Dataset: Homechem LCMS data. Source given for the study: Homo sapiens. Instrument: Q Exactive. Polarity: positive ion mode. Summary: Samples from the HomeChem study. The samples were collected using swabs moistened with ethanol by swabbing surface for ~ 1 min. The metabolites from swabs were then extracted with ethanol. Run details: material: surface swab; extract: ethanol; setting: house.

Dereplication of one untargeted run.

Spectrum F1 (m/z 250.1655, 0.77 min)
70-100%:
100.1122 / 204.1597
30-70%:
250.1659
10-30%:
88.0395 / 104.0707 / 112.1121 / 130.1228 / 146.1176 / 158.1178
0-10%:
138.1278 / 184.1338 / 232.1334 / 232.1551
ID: C11H24NO5+; most likely C11H23NO5 as [M+H]+. No structure assigned. Class: Carboxylic acids and derivatives. Estimated probability 0.99.
Peak assignments: m/z 88.0395 C3H6NO2+ | m/z 100.1122 C6H14N+ | m/z 104.0707 C4H10NO2+ | m/z 112.1121 C7H14N+ | m/z 130.1228 C7H16NO+ | m/z 138.1278 C9H16N+ | m/z 146.1176 C7H16NO2+ | m/z 158.1178 C8H16NO2+ (loss of C3H8O3) | m/z 184.1338 C10H18NO2+ (loss of CH6O3) | m/z 204.1597 C10H22NO3+ (loss of CH2O2) | m/z 232.1551 C11H22NO4+ (loss of H2O) | m/z 250.1659 C11H24NO5+ precursor
Chance of each structure for C11H23NO5 [M+H]+: 9% CCCCCC(NCC(O)C(O)CO)C(=O)O (in silico) | 3% CCCCCC(NC(CO)(CO)CO)C(=O)O (in silico) | 88% not listed

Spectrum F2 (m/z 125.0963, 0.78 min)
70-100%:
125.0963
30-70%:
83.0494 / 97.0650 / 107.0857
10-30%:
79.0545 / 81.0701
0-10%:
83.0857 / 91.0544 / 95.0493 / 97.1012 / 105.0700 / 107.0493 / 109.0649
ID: Ion formula C8H13O+; adduct and structure open. Class: Organooxygen compounds. Estimated probability 1.00.
Peak assignments: m/z 79.0545 C6H7+ (loss of C2H6O) | m/z 81.0701 C6H9+ (loss of C2H4O) | m/z 83.0494 C5H7O+ (loss of C3H6) | m/z 83.0857 C6H11+ (loss of C2H2O) | m/z 91.0544 C7H7+ (loss of CH6O) | m/z 95.0493 C6H7O+ (loss of C2H6) | m/z 97.0650 C6H9O+ (loss of C2H4) | m/z 97.1012 C7H13+ (loss of CO) | m/z 107.0857 C8H11+ (loss of H2O) | m/z 109.0649 C7H9O+ (loss of CH4) | m/z 125.0963 C8H13O+ precursor

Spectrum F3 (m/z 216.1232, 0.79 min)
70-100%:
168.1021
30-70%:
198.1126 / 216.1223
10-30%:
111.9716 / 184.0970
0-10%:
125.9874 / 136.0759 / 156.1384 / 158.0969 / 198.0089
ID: Ion formula C10H18NO4+; adduct and structure open. Estimated probability 0.93.
Peak assignments: m/z 136.0759 C8H10NO+ (loss of C2H8O3) | m/z 168.1021 C9H14NO2+ (loss of CH4O2) | m/z 184.0970 C9H14NO3+ (loss of CH4O) | m/z 198.1126 C10H16NO3+ (loss of H2O) | m/z 216.1223 C10H18NO4+ precursor

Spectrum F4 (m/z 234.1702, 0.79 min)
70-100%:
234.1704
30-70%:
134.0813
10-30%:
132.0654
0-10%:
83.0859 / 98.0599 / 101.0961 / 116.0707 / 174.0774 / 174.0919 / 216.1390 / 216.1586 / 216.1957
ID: Ion formula C11H24NO4+; adduct and structure open. Estimated probability 0.99.
Peak assignments: m/z 83.0859 C6H11+ | m/z 98.0599 C5H8NO+ | m/z 101.0961 C6H13O+ | m/z 116.0707 C5H10NO2+ | m/z 132.0654 C5H10NO3+ | m/z 134.0813 C5H12NO3+ | m/z 234.1704 C11H24NO4+ precursor

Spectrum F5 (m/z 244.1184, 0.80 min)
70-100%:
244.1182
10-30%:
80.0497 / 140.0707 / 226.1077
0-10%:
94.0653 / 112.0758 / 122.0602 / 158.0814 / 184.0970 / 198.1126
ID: Ion formula C11H18NO5+; adduct and structure open. Estimated probability 0.98.
Peak assignments: m/z 80.0497 C5H6N+ | m/z 94.0653 C6H8N+ | m/z 112.0758 C6H10NO+ | m/z 122.0602 C7H8NO+ | m/z 140.0707 C7H10NO2+ | m/z 158.0814 C7H12NO3+ (loss of C4H6O2) | m/z 184.0970 C9H14NO3+ (loss of C2H4O2) | m/z 198.1126 C10H16NO3+ (loss of CH2O2) | m/z 226.1077 C11H16NO4+ (loss of H2O) | m/z 244.1182 C11H18NO5+ precursor

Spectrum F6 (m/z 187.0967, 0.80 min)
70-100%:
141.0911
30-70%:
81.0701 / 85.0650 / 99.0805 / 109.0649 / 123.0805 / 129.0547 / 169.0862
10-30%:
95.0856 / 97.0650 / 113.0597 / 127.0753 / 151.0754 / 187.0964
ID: Ion formula C9H15O4+; adduct and structure open. May be an in-source fragment. Estimated probability 1.00.
Peak assignments: m/z 81.0701 C6H9+ | m/z 85.0650 C5H9O+ | m/z 95.0856 C7H11+ (loss of C2H4O4) | m/z 97.0650 C6H9O+ (loss of C3H6O3) | m/z 99.0805 C6H11O+ (loss of C3H4O3) | m/z 109.0649 C7H9O+ (loss of C2H6O3) | m/z 113.0597 C6H9O2+ (loss of C3H6O2) | m/z 123.0805 C8H11O+ (loss of CH2O2 + H2O) | m/z 127.0753 C7H11O2+ (loss of C2H4O2) | m/z 129.0547 C6H9O3+ (loss of C3H6O) | m/z 141.0911 C8H13O2+ (loss of CH2O2) | m/z 151.0754 C9H11O2+ (loss of 2 H2O) | m/z 169.0862 C9H13O3+ (loss of H2O) | m/z 187.0964 C9H15O4+ precursor

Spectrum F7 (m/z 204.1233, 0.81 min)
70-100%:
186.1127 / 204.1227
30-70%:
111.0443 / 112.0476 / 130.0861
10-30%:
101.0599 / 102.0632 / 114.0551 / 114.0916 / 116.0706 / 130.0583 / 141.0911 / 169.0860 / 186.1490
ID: Ion formula C9H18NO4+; adduct and structure open. Estimated probability 0.99.
Peak assignments: m/z 101.0599 C5H9O2+ | m/z 111.0443 C6H7O2+ (loss of C3H11NO2) | m/z 114.0551 C5H8NO2+ (loss of C4H10O2) | m/z 114.0916 C6H12NO+ (loss of C3H6O3) | m/z 116.0706 C5H10NO2+ (loss of C4H8O2) | m/z 130.0861 C6H12NO2+ (loss of C3H6O2) | m/z 141.0911 C8H13O2+ (loss of CH5NO2) | m/z 169.0860 C9H13O3+ (loss of H2O + NH3) | m/z 186.1127 C9H16NO3+ (loss of H2O) | m/z 204.1227 C9H18NO4+ precursor

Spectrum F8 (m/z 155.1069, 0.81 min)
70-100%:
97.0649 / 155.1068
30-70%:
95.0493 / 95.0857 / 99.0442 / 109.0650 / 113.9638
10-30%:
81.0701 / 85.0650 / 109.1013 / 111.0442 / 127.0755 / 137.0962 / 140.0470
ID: Ion formula C9H15O2+; adduct and structure open. Estimated probability 1.00.
Peak assignments: m/z 81.0701 C6H9+ (loss of C3H6O2) | m/z 85.0650 C5H9O+ (loss of C4H6O) | m/z 95.0493 C6H7O+ (loss of C3H8O) | m/z 95.0857 C7H11+ (loss of C2H4O2) | m/z 97.0649 C6H9O+ (loss of C3H6O) | m/z 99.0442 C5H7O2+ (loss of C4H8) | m/z 109.0650 C7H9O+ (loss of C2H6O) | m/z 109.1013 C8H13+ (loss of CH2O2) | m/z 111.0442 C6H7O2+ (loss of C3H8) | m/z 127.0755 C7H11O2+ (loss of C2H4) | m/z 137.0962 C9H13O+ (loss of H2O) | m/z 155.1068 C9H15O2+ precursor

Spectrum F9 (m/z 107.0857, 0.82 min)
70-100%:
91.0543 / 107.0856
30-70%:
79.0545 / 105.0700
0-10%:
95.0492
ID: Ion formula C8H11+; adduct and structure open. Estimated probability 1.00.
Peak assignments: m/z 79.0545 C6H7+ (loss of C2H4) | m/z 91.0543 C7H7+ (loss of CH4) | m/z 107.0856 C8H11+ precursor
Chance of each structure for C8H12O [M+H-H2O]+: 7% 2,5-dimethylcyclohexa-2,4-dien-1-ol, CC1=CC=C(C)C(O)C1 | 6% 1,5-dimethylcyclohexa-2,4-dien-1-ol, CC1=CC=CC(C)(O)C1 | 5% 1,4-dimethylcyclohexa-2,4-dien-1-ol, CC1=CCC(C)(O)C=C1 | 82% not listed

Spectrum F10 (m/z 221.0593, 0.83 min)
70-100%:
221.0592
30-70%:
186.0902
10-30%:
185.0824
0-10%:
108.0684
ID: Ion formula C10H10ClN4+; adduct and structure open. Estimated probability 1.00.
Peak assignments: m/z 185.0824 C10H9N4+ (loss of HCl) | m/z 186.0902 C10H10N4+• | m/z 221.0592 C10H10ClN4+ precursor

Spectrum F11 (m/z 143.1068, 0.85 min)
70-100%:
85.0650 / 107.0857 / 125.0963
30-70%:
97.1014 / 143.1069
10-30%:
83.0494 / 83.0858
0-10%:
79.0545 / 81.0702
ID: Ion formula C8H15O2+; adduct and structure open. Estimated probability 1.00.
Peak assignments: m/z 79.0545 C6H7+ (loss of C2H8O2) | m/z 81.0702 C6H9+ (loss of C2H6O2) | m/z 83.0494 C5H7O+ (loss of C3H8O) | m/z 83.0858 C6H11+ (loss of C2H4O2) | m/z 85.0650 C5H9O+ (loss of C3H6O) | m/z 97.1014 C7H13+ (loss of CH2O2) | m/z 107.0857 C8H11+ (loss of 2 H2O) | m/z 125.0963 C8H13O+ (loss of H2O) | m/z 143.1069 C8H15O2+ precursor

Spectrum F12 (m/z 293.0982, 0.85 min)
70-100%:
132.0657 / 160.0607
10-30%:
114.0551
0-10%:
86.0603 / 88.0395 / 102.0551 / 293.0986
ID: Putatively EDTA (C10H16N2O8, [M+H]+): C(=O)(O)CN(CCN(CC(=O)O)CC(=O)O)CC(=O)O. Belongs to Organic acids and derivatives > Carboxylic acids and derivatives.
Peak assignments: m/z 86.0603 C4H8NO+ | m/z 88.0395 C3H6NO2+ | m/z 102.0551 C4H8NO2+ | m/z 114.0551 C5H8NO2+ | m/z 132.0657 C5H10NO3+ | m/z 160.0607 C6H10NO4+ | m/z 293.0986 C10H17N2O8+ precursor

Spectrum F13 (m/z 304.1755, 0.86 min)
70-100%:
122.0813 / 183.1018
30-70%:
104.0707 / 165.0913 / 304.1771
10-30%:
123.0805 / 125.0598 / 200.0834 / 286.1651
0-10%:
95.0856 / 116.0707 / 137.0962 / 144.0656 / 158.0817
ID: C14H26NO6+; most likely C14H25NO6 as [M+H]+. No structure assigned. Estimated probability 0.94.
Peak assignments: m/z 95.0856 C7H11+ | m/z 104.0707 C4H10NO2+ | m/z 116.0707 C5H10NO2+ | m/z 122.0813 C4H12NO3+ | m/z 123.0805 C8H11O+ | m/z 125.0598 C7H9O2+ | m/z 137.0962 C9H13O+ | m/z 144.0656 C6H10NO3+ | m/z 158.0817 C7H12NO3+ | m/z 165.0913 C10H13O2+ | m/z 183.1018 C10H15O3+ | m/z 200.0834 C13H12O2+• | m/z 286.1651 C14H24NO5+ (loss of H2O) | m/z 304.1771 C14H26NO6+ precursor

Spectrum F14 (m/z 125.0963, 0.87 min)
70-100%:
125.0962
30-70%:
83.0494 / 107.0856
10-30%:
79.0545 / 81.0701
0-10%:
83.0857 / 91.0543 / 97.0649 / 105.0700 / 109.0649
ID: Ion formula C8H13O+; adduct and structure open. Class: Organooxygen compounds. Estimated probability 1.00.
Peak assignments: m/z 79.0545 C6H7+ (loss of C2H6O) | m/z 81.0701 C6H9+ (loss of C2H4O) | m/z 83.0494 C5H7O+ (loss of C3H6) | m/z 83.0857 C6H11+ (loss of C2H2O) | m/z 91.0543 C7H7+ (loss of CH6O) | m/z 97.0649 C6H9O+ (loss of C2H4) | m/z 107.0856 C8H11+ (loss of H2O) | m/z 109.0649 C7H9O+ (loss of CH4) | m/z 125.0962 C8H13O+ precursor

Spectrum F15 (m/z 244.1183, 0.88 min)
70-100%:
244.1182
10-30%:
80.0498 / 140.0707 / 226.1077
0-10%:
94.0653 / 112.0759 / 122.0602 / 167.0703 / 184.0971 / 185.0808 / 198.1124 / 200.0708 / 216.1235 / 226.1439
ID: Ion formula C11H18NO5+; adduct and structure open. Estimated probability 0.98.
Peak assignments: m/z 80.0498 C5H6N+ | m/z 94.0653 C6H8N+ | m/z 112.0759 C6H10NO+ | m/z 122.0602 C7H8NO+ | m/z 140.0707 C7H10NO2+ | m/z 167.0703 C9H11O3+ (loss of C2H7NO2) | m/z 184.0971 C9H14NO3+ (loss of C2H4O2) | m/z 185.0808 C9H13O4+ (loss of C2H5NO) | m/z 198.1124 C10H16NO3+ (loss of CH2O2) | m/z 216.1235 C10H18NO4+ (loss of CO) | m/z 226.1077 C11H16NO4+ (loss of H2O) | m/z 244.1182 C11H18NO5+ precursor

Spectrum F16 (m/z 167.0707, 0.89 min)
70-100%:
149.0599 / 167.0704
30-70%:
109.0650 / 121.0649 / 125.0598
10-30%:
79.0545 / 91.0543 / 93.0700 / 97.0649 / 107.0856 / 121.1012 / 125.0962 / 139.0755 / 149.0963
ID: Ion formula C9H11O3+; adduct and structure open. Estimated probability 1.00.
Peak assignments: m/z 79.0545 C6H7+ (loss of C3H4O3) | m/z 91.0543 C7H7+ (loss of C2H4O3) | m/z 93.0700 C7H9+ (loss of C2H2O3) | m/z 97.0649 C6H9O+ (loss of C3H2O2) | m/z 109.0650 C7H9O+ (loss of C2H2O2) | m/z 121.0649 C8H9O+ (loss of CH2O2) | m/z 125.0598 C7H9O2+ (loss of C2H2O) | m/z 139.0755 C8H11O2+ (loss of CO) | m/z 149.0599 C9H9O2+ (loss of H2O) | m/z 167.0704 C9H11O3+ precursor

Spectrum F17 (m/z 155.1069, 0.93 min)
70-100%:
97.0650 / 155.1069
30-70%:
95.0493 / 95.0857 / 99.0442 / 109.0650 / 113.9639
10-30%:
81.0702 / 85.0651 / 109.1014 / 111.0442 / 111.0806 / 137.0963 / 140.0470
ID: C9H15O2+; most likely C9H14O2 as [M+H]+. No structure assigned. Estimated probability 0.85.
Peak assignments: m/z 81.0702 C6H9+ (loss of C3H6O2) | m/z 85.0651 C5H9O+ (loss of C4H6O) | m/z 95.0493 C6H7O+ (loss of C3H8O) | m/z 95.0857 C7H11+ (loss of C2H4O2) | m/z 97.0650 C6H9O+ (loss of C3H6O) | m/z 99.0442 C5H7O2+ (loss of C4H8) | m/z 109.0650 C7H9O+ (loss of C2H6O) | m/z 109.1014 C8H13+ (loss of CH2O2) | m/z 111.0442 C6H7O2+ (loss of C3H8) | m/z 111.0806 C7H11O+ (loss of C2H4O) | m/z 137.0963 C9H13O+ (loss of H2O) | m/z 155.1069 C9H15O2+ precursor

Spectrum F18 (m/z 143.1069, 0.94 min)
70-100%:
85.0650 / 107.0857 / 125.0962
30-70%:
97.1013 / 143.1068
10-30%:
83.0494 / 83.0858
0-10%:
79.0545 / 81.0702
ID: C8H15O2+; most likely C8H14O2 as [M+H]+. No structure assigned. Estimated probability 0.80.
Peak assignments: m/z 79.0545 C6H7+ (loss of C2H8O2) | m/z 81.0702 C6H9+ (loss of C2H6O2) | m/z 83.0494 C5H7O+ (loss of C3H8O) | m/z 83.0858 C6H11+ (loss of C2H4O2) | m/z 85.0650 C5H9O+ (loss of C3H6O) | m/z 97.1013 C7H13+ (loss of CH2O2) | m/z 107.0857 C8H11+ (loss of 2 H2O) | m/z 125.0962 C8H13O+ (loss of H2O) | m/z 143.1068 C8H15O2+ precursor

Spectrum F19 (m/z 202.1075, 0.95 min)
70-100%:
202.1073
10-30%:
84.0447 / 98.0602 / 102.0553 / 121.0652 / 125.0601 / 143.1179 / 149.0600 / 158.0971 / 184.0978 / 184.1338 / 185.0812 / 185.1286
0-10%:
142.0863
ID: Ion formula C9H16NO4+; adduct and structure open. Estimated probability 0.99.
Peak assignments: m/z 84.0447 C4H6NO+ | m/z 98.0602 C5H8NO+ | m/z 102.0553 C4H8NO2+ | m/z 121.0652 C8H9O+ (loss of CH7NO3) | m/z 125.0601 C7H9O2+ (loss of C2H7NO2) | m/z 142.0863 C7H12NO2+ (loss of C2H4O2) | m/z 149.0600 C9H9O2+ (loss of 2 H2O + NH3) | m/z 184.0978 C9H14NO3+ (loss of H2O) | m/z 185.0812 C9H13O4+ (loss of NH3) | m/z 202.1073 C9H16NO4+ precursor

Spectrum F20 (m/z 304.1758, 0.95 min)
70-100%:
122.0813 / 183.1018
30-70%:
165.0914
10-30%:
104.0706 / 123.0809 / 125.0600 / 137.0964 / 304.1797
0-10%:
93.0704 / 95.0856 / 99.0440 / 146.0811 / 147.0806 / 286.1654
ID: C14H26NO6+; most likely C14H25NO6 as [M+H]+. No structure assigned. Estimated probability 0.96.
Peak assignments: m/z 93.0704 C7H9+ | m/z 95.0856 C7H11+ | m/z 99.0440 C5H7O2+ | m/z 104.0706 C4H10NO2+ | m/z 122.0813 C4H12NO3+ | m/z 123.0809 C8H11O+ | m/z 125.0600 C7H9O2+ | m/z 137.0964 C9H13O+ | m/z 146.0811 C6H12NO3+ | m/z 147.0806 C10H11O+ | m/z 165.0914 C10H13O2+ | m/z 183.1018 C10H15O3+ | m/z 286.1654 C14H24NO5+ (loss of H2O)

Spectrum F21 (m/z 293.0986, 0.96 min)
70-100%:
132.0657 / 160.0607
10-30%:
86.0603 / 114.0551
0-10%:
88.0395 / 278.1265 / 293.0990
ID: [M+H]+ of EDTA (C10H16N2O8); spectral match. O=C(O)CN(CCN(CC(=O)O)CC(=O)O)CC(=O)O. (Organic acids and derivatives > Carboxylic acids and derivatives).
Peak assignments: m/z 86.0603 C4H8NO+ | m/z 88.0395 C3H6NO2+ | m/z 114.0551 C5H8NO2+ | m/z 132.0657 C5H10NO3+ | m/z 160.0607 C6H10NO4+ | m/z 293.0990 C10H17N2O8+ precursor

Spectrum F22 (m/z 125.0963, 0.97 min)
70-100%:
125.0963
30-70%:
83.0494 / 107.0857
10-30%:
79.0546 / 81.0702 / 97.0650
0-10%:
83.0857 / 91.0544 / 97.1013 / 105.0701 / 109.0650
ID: Ion formula C8H13O+; adduct and structure open. Class: Organooxygen compounds. Estimated probability 1.00.
Peak assignments: m/z 79.0546 C6H7+ (loss of C2H6O) | m/z 81.0702 C6H9+ (loss of C2H4O) | m/z 83.0494 C5H7O+ (loss of C3H6) | m/z 83.0857 C6H11+ (loss of C2H2O) | m/z 91.0544 C7H7+ (loss of CH6O) | m/z 97.0650 C6H9O+ (loss of C2H4) | m/z 97.1013 C7H13+ (loss of CO) | m/z 107.0857 C8H11+ (loss of H2O) | m/z 109.0650 C7H9O+ (loss of CH4) | m/z 125.0963 C8H13O+ precursor

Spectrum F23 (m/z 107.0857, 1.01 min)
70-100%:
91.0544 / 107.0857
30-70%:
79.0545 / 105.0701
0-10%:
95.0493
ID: Ion formula C8H11+; adduct and structure open. Estimated probability 1.00.
Peak assignments: m/z 79.0545 C6H7+ (loss of C2H4) | m/z 91.0544 C7H7+ (loss of CH4) | m/z 107.0857 C8H11+ precursor

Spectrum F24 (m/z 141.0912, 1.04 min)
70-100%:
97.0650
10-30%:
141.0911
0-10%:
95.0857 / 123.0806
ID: Ion formula C8H13O2+; adduct and structure open. Estimated probability 1.00.
Peak assignments: m/z 95.0857 C7H11+ (loss of CH2O2) | m/z 97.0650 C6H9O+ (loss of C2H4O) | m/z 123.0806 C8H11O+ (loss of H2O) | m/z 141.0911 C8H13O2+ precursor

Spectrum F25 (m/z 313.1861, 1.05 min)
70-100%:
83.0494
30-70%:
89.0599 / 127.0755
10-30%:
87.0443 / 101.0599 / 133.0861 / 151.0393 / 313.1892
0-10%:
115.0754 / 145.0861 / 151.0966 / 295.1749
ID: C13H29O8+; most likely C13H28O8 as [M+H]+. No structure assigned. Estimated probability 0.99.
Peak assignments: m/z 83.0494 C5H7O+ | m/z 87.0443 C4H7O2+ | m/z 89.0599 C4H9O2+ | m/z 101.0599 C5H9O2+ | m/z 115.0754 C6H11O2+ | m/z 127.0755 C7H11O2+ | m/z 133.0861 C6H13O3+ | m/z 145.0861 C7H13O3+ | m/z 151.0393 C8H7O3+ | m/z 151.0966 C6H15O4+ | m/z 295.1749 C13H27O7+ (loss of H2O) | m/z 313.1892 C13H29O8+ precursor
Chance of each structure for C13H28O8 [M+H]+: 17% pentaerythritol ethoxylate (3/4 EO/OH), OCCOCC(COCCO)(COCCO)COCCO | 5% OCCOCCOCC(CO)(COCCO)COCCO | 78% not listed

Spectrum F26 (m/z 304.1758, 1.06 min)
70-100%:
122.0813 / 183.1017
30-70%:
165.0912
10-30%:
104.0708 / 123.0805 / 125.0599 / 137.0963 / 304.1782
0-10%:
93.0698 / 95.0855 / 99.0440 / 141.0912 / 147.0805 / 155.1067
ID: C14H26NO6+; most likely C14H25NO6 as [M+H]+. No structure assigned. Estimated probability 0.97.
Peak assignments: m/z 93.0698 C7H9+ | m/z 95.0855 C7H11+ | m/z 99.0440 C5H7O2+ | m/z 104.0708 C4H10NO2+ | m/z 122.0813 C4H12NO3+ | m/z 123.0805 C8H11O+ | m/z 125.0599 C7H9O2+ | m/z 137.0963 C9H13O+ | m/z 141.0912 C8H13O2+ | m/z 147.0805 C10H11O+ | m/z 155.1067 C9H15O2+ | m/z 165.0912 C10H13O2+ | m/z 183.1017 C10H15O3+ | m/z 304.1782 C14H26NO6+ precursor

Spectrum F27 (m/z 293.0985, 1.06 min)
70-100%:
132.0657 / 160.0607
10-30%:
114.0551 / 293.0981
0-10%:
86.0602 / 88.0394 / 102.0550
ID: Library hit: EDTA; C10H16N2O8; [M+H]+; O=C(O)CN(CCN(CC(=O)O)CC(=O)O)CC(=O)O. Compound class: Organic acids and derivatives > Carboxylic acids and derivatives.
Peak assignments: m/z 86.0602 C4H8NO+ | m/z 88.0394 C3H6NO2+ | m/z 102.0550 C4H8NO2+ | m/z 114.0551 C5H8NO2+ | m/z 132.0657 C5H10NO3+ | m/z 160.0607 C6H10NO4+ | m/z 293.0981 C10H17N2O8+ precursor

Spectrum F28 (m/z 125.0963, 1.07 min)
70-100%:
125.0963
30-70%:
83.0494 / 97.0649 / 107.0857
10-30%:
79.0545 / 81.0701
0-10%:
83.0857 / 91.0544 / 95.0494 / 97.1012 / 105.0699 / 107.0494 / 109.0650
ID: Ion formula C8H13O+; adduct and structure open. Class: Organooxygen compounds. Estimated probability 1.00.
Peak assignments: m/z 79.0545 C6H7+ (loss of C2H6O) | m/z 81.0701 C6H9+ (loss of C2H4O) | m/z 83.0494 C5H7O+ (loss of C3H6) | m/z 83.0857 C6H11+ (loss of C2H2O) | m/z 91.0544 C7H7+ (loss of CH6O) | m/z 95.0494 C6H7O+ (loss of C2H6) | m/z 97.0649 C6H9O+ (loss of C2H4) | m/z 97.1012 C7H13+ (loss of CO) | m/z 107.0857 C8H11+ (loss of H2O) | m/z 109.0650 C7H9O+ (loss of CH4) | m/z 125.0963 C8H13O+ precursor

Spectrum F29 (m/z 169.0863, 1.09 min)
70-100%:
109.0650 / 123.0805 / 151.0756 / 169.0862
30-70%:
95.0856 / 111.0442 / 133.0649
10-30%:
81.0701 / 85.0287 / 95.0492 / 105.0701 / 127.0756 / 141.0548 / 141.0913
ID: Ion formula C9H13O3+; adduct and structure open. Estimated probability 1.00.
Peak assignments: m/z 81.0701 C6H9+ (loss of C3H4O3) | m/z 85.0287 C4H5O2+ (loss of C5H8O) | m/z 95.0492 C6H7O+ (loss of C3H6O2) | m/z 95.0856 C7H11+ (loss of C2H2O3) | m/z 105.0701 C8H9+ (loss of CH2O2 + H2O) | m/z 109.0650 C7H9O+ (loss of C2H4O2) | m/z 111.0442 C6H7O2+ (loss of C3H6O) | m/z 123.0805 C8H11O+ (loss of CH2O2) | m/z 127.0756 C7H11O2+ (loss of C2H2O) | m/z 133.0649 C9H9O+ (loss of 2 H2O) | m/z 141.0548 C7H9O3+ (loss of C2H4) | m/z 141.0913 C8H13O2+ (loss of CO) | m/z 151.0756 C9H11O2+ (loss of H2O) | m/z 169.0862 C9H13O3+ precursor

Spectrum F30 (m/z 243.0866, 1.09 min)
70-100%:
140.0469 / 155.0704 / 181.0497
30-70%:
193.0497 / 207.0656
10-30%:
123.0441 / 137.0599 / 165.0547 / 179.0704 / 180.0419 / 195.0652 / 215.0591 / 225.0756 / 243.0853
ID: C11H15O6+; most likely C11H14O6 as [M+H]+. No structure assigned. Class: Organooxygen compounds. Estimated probability 1.00.
Peak assignments: m/z 123.0441 C7H7O2+ | m/z 137.0599 C8H9O2+ | m/z 140.0469 C7H8O3+• | m/z 155.0704 C8H11O3+ (loss of C3H4O3) | m/z 165.0547 C9H9O3+ (loss of C2H6O3) | m/z 179.0704 C10H11O3+ (loss of CH2O2 + H2O) | m/z 180.0419 C9H8O4+• | m/z 181.0497 C9H9O4+ (loss of C2H6O2) | m/z 193.0497 C10H9O4+ (loss of CH6O2) | m/z 195.0652 C10H11O4+ (loss of CH4O2) | m/z 207.0656 C11H11O4+ (loss of 2 H2O) | m/z 225.0756 C11H13O5+ (loss of H2O) | m/z 243.0853 C11H15O6+ precursor
Chance of each structure for C11H14O6 [M+H]+: 48% 2,3-dihydroxy-1-(4-hydroxy-3,5-dimethoxyphenyl)propan-1-one, COc1cc(C(=O)C(O)CO)cc(OC)c1O | 4% methyl 2-hydroxy-2-(4-hydroxy-3,5-dimethoxyphenyl)acetate, COC(=O)C(O)c1cc(OC)c(O)c(OC)c1 | 48% not listed
